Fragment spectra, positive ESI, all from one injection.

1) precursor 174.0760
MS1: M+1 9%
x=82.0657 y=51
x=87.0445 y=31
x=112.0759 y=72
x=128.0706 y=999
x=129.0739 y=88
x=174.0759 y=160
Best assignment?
C7H12NO4+; most likely C7H11NO4 as [M+H]+. No structure assigned. RT 509 s. CE 30.
Assigned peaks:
  174.0759: precursor
  128.0706: C6H10NO2+ (loss of CH2O2)
  112.0759: C6H10NO+ (loss of CH2O3)
  82.0657: C5H8N+ (loss of C2H4O4)

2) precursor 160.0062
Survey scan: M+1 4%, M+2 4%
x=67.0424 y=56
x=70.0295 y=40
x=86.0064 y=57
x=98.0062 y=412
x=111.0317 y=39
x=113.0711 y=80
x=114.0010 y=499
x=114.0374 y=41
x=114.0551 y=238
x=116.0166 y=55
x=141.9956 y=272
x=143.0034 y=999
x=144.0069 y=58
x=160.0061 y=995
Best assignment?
Composition C5H6NO3S+; not identified further. RT 510 s. CE 30.
Assigned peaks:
  160.0061: precursor
  143.0034: C5H5NO2S+•
  141.9956: C5H4NO2S+ (loss of H2O)
  116.0166: C4H6NOS+ (loss of CO2)
  114.0010: C4H4NOS+ (loss of CH2O2)
  98.0062: C4H4NS+ (loss of CH2O3)
  86.0064: C3H4NS+ (loss of C2H2O3)

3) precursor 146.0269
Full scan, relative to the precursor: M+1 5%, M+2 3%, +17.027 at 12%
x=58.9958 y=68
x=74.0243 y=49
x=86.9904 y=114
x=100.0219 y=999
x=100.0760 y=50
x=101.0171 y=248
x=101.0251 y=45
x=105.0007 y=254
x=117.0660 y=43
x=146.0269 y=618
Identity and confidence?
Composition C5H8NO2S+; not identified further. RT 500 s. CE 30.
Assigned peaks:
  146.0269: precursor
  105.0007: C3H5O2S+ (loss of C2H3N)
  100.0219: C4H6NS+ (loss of CH2O2)
  86.9904: C3H3OS+ (loss of C2H5NO)
  74.0243: C2H4NO2+ (loss of C3H4S)
  58.9958: C2H3S+ (loss of C3H5NO2)

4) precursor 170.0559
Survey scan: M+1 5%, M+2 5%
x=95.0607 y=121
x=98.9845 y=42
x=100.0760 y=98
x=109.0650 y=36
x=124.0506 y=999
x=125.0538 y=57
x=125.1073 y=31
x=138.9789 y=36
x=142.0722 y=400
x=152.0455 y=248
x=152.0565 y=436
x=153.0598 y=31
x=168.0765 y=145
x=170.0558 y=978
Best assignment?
C6H8N3O3+; most likely C6H7N3O3 as [M+H]+. No structure assigned. RT 512 s. CE 30.
Assigned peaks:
  170.0558: precursor
  152.0455: C6H6N3O2+ (loss of H2O)
  124.0506: C5H6N3O+ (loss of CH2O2)
  95.0607: C5H7N2+ (loss of CHNO3)

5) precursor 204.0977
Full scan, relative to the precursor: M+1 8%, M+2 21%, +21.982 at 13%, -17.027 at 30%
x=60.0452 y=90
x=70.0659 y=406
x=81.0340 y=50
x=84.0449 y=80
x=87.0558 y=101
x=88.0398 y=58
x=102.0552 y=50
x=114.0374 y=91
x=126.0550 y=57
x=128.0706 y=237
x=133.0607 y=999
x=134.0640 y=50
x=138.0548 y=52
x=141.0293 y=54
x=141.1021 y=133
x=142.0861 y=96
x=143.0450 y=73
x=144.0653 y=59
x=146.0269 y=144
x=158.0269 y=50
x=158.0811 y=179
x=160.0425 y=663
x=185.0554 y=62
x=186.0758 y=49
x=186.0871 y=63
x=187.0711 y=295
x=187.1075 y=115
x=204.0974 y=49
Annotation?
C7H14N3O4+; most likely C7H13N3O4 as [M+H]+. No structure assigned. RT 504 s. CE 30.
Structure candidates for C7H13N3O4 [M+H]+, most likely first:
  ala-asn, CC(N)C(=O)NC(CC(N)=O)C(=O)O 0.10
  none of these 0.90
Assigned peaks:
  204.0974: precursor
  187.0711: C7H11N2O4+ (loss of NH3)
  186.0871: C7H12N3O3+ (loss of H2O)
  144.0653: C6H10NO3+ (loss of CH4N2O)
  143.0450: C5H7N2O3+ (loss of C2H7NO)
  141.0293: C5H5N2O3+ (loss of C2H9NO)
  133.0607: C4H9N2O3+ (loss of C3H5NO)
  128.0706: C6H10NO2+ (loss of CH4N2O2)
  126.0550: C6H8NO2+ (loss of CH6N2O2)
  102.0552: C4H8NO2+ (loss of C3H6N2O2)
  88.0398: C3H6NO2+ (loss of C4H8N2O2)
  87.0558: C3H7N2O+ (loss of C4H7NO3)
  84.0449: C4H6NO+ (loss of C3H8N2O3)
  81.0340: C5H5O+ (loss of C2H9N3O3)
  70.0659: C4H8N+ (loss of C3H6N2O4)
  60.0452: C2H6NO+ (loss of C5H8N2O3)

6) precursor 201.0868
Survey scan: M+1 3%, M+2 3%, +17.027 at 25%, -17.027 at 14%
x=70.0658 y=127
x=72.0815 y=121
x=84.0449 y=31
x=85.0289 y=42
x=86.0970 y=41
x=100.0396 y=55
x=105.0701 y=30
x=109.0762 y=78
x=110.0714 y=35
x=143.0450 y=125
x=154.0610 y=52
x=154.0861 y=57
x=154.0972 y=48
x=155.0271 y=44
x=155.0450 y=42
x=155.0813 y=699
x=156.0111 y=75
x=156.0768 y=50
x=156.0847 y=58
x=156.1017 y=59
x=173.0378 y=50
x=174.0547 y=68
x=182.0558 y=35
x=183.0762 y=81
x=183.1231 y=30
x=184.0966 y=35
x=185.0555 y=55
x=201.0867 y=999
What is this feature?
Composition C8H13N2O4+; not identified further. Likely class: Carboxylic acids and derivatives. RT 502 s. CE 30.
Assigned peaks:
  201.0867: precursor
  185.0555: C7H9N2O4+ (loss of CH4)
  183.0762: C8H11N2O3+ (loss of H2O)
  155.0813: C7H11N2O2+ (loss of CH2O2)
  155.0450: C6H7N2O3+ (loss of C2H6O)
  143.0450: C5H7N2O3+ (loss of C3H6O)
  109.0762: C6H9N2+ (loss of C2H4O4)
  100.0396: C4H6NO2+ (loss of C4H7NO2)
  86.0970: C5H12N+ (loss of C3HNO4)
  85.0289: C4H5O2+ (loss of C4H8N2O2)
  84.0449: C4H6NO+ (loss of C4H7NO3)
  72.0815: C4H10N+ (loss of C4H3NO4)
  70.0658: C4H8N+ (loss of C4H5NO4)

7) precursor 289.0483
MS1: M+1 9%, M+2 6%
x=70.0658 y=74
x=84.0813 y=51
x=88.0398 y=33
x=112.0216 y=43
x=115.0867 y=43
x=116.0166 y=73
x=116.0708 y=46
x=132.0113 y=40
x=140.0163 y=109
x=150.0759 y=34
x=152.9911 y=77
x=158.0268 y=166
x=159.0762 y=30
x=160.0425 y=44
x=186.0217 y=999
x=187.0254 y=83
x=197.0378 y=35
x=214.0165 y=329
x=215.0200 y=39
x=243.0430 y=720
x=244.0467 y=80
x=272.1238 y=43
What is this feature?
C10H13N2O6S+; most likely C10H12N2O6S as [M+H]+. No structure assigned. RT 511 s. CE 30.
Assigned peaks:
  243.0430: C9H11N2O4S+ (loss of CH2O2)
  214.0165: C8H8NO4S+ (loss of C2H5NO2)
  186.0217: C7H8NO3S+ (loss of C3H5NO3)
  160.0425: C6H10NO2S+ (loss of C4H3NO4)
  158.0268: C6H8NO2S+ (loss of C4H5NO4)
  140.0163: C6H6NOS+ (loss of C4H7NO5)
  132.0113: C4H6NO2S+ (loss of C6H7NO4)
  116.0708: C5H10NO2+ (loss of C5H3NO4S)
  116.0166: C4H6NOS+ (loss of C6H7NO5)
  112.0216: C5H6NS+ (loss of C5H7NO6)
  84.0813: C5H10N+
  70.0658: C4H8N+

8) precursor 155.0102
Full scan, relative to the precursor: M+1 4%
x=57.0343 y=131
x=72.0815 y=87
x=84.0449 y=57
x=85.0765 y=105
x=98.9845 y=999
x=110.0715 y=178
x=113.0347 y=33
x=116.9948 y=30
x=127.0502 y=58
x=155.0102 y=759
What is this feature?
Composition C3H8O5P+; not identified further. RT 504 s. CE 30.
Assigned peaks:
  155.0102: precursor
  98.9845: H4O4P+ (loss of C3H4O)
  57.0343: C3H5O+ (loss of H3PO4)

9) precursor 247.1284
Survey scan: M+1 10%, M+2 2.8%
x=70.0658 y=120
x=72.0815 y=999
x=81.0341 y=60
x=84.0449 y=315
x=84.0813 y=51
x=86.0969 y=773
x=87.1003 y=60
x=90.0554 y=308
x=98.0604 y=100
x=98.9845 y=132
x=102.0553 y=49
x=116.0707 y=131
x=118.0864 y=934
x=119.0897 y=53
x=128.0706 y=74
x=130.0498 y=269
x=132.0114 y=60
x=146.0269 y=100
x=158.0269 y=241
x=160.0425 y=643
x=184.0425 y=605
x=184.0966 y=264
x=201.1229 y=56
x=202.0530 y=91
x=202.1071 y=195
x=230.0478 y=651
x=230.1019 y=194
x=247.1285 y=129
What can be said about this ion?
C10H19N2O5+; most likely C10H18N2O5 as [M+H]+. No structure assigned. RT 503 s. CE 30.
Assigned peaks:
  247.1285: precursor
  230.1019: C10H16NO5+ (loss of NH3)
  202.1071: C9H16NO4+ (loss of CH3NO)
  201.1229: C9H17N2O3+ (loss of CH2O2)
  184.0966: C9H14NO3+ (loss of CH5NO2)
  130.0498: C5H8NO3+ (loss of C5H11NO2)
  128.0706: C6H10NO2+ (loss of C4H9NO3)
  118.0864: C5H12NO2+ (loss of C5H7NO3)
  116.0707: C5H10NO2+ (loss of C5H9NO3)
  102.0553: C4H8NO2+ (loss of C6H11NO3)
  98.0604: C5H8NO+ (loss of C5H11NO4)
  90.0554: C3H8NO2+ (loss of C7H11NO3)
  86.0969: C5H12N+ (loss of C5H7NO5)
  84.0813: C5H10N+ (loss of C5H9NO5)
  84.0449: C4H6NO+ (loss of C6H13NO4)
  81.0341: C5H5O+ (loss of C5H14N2O4)
  72.0815: C4H10N+ (loss of C6H9NO5)
  70.0658: C4H8N+ (loss of C6H11NO5)

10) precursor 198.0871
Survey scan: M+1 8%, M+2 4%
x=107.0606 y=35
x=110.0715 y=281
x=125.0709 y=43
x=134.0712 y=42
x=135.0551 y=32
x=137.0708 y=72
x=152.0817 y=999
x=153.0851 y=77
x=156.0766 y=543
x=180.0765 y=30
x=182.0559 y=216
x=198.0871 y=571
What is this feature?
C8H12N3O3+; most likely C8H11N3O3 as [M+H]+. No structure assigned. RT 514 s. CE 30.
Structure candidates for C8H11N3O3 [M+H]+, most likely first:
  3-(2-acetyl-1H-imidazol-5-yl)-2-aminopropanoic acid, CC(=O)c1ncc(CC(N)C(=O)O)[nH]1 0.07
  N-Acetylhistidine, CC(=O)NC(Cc1cnc[nH]1)C(=O)O 0.06
  none of these 0.87
Assigned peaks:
  198.0871: precursor
  182.0559: C7H8N3O3+ (loss of CH4)
  156.0766: C6H10N3O2+ (loss of C2H2O)
  152.0817: C7H10N3O+ (loss of CH2O2)
  137.0708: C7H9N2O+ (loss of CH3NO2)
  134.0712: C7H8N3+ (loss of CH2O2 + H2O)
  125.0709: C6H9N2O+ (loss of C2H3NO2)
  110.0715: C5H8N3+ (loss of C3H4O3)

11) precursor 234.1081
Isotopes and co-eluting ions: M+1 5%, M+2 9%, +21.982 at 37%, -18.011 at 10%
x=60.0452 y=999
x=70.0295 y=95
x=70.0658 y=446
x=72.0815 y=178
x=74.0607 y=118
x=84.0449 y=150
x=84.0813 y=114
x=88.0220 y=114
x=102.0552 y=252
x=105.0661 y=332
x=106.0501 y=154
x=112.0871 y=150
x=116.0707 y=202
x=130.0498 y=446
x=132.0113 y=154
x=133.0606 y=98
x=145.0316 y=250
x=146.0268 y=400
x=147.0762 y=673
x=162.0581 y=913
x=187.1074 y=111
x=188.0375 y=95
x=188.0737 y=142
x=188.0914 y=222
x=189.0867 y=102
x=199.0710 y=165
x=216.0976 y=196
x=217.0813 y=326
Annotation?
C8H16N3O5+; most likely C8H15N3O5 as [M+H]+. No structure assigned. RT 511 s. CE 30.
Structure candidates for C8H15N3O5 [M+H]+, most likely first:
  Ser-Gln, NC(=O)CCC(NC(=O)C(N)CO)C(=O)O 0.10
  none of these 0.90
Assigned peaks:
  217.0813: C8H13N2O5+ (loss of NH3)
  216.0976: C8H14N3O4+ (loss of H2O)
  199.0710: C8H11N2O4+ (loss of H2O + NH3)
  189.0867: C7H13N2O4+ (loss of CH3NO)
  147.0762: C5H11N2O3+ (loss of C3H5NO2)
  133.0606: C4H9N2O3+ (loss of C4H7NO2)
  130.0498: C5H8NO3+ (loss of C3H8N2O2)
  116.0707: C5H10NO2+ (loss of C3H6N2O3)
  112.0871: C5H10N3+ (loss of C3H6O5)
  106.0501: C3H8NO3+ (loss of C5H8N2O2)
  105.0661: C3H9N2O2+ (loss of C5H7NO3)
  102.0552: C4H8NO2+ (loss of C4H8N2O3)
  84.0813: C5H10N+ (loss of C3H6N2O5)
  84.0449: C4H6NO+ (loss of C4H10N2O4)
  74.0607: C3H8NO+ (loss of C5H8N2O4)
  72.0815: C4H10N+ (loss of C4H6N2O5)
  70.0658: C4H8N+ (loss of C4H8N2O5)
  70.0295: C3H4NO+ (loss of C5H12N2O4)
  60.0452: C2H6NO+ (loss of C6H10N2O4)

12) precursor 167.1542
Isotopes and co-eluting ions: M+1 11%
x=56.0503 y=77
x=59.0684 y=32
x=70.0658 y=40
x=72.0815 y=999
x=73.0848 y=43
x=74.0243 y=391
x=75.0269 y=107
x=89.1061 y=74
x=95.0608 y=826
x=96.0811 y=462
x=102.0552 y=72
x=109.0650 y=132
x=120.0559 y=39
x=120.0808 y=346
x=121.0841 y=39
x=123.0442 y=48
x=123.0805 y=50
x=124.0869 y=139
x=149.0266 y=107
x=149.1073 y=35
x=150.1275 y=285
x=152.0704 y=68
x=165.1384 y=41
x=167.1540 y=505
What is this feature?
Composition C10H19N2+; not identified further. RT 505 s. CE 30.
Assigned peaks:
  167.1540: precursor
  150.1275: C10H16N+ (loss of NH3)
  96.0811: C6H10N+ (loss of C4H9N)
  95.0608: C5H7N2+ (loss of C5H12)
  72.0815: C4H10N+ (loss of C6H9N)
  56.0503: C3H6N+ (loss of C7H13N)

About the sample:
Species: Mus musculus gut microbiota
Acquired on: Thermo Q Exactive Orbitrap
Study design: Fecal microbiota from mice were cultured anaerobically with 13C-labelled inulin or 13C-cellulose to trace fiber-derived metabolites. The design pairs each mouse sample across the two fibers, and the culture medium was analysed by stable isotope-resolved metabolomics.
Treatment: 13C-cellulose
Time: 24 h
Material: culture medium of fecal microbiota
Method: HILIC positive mode
Dose: 4 g/L
Project: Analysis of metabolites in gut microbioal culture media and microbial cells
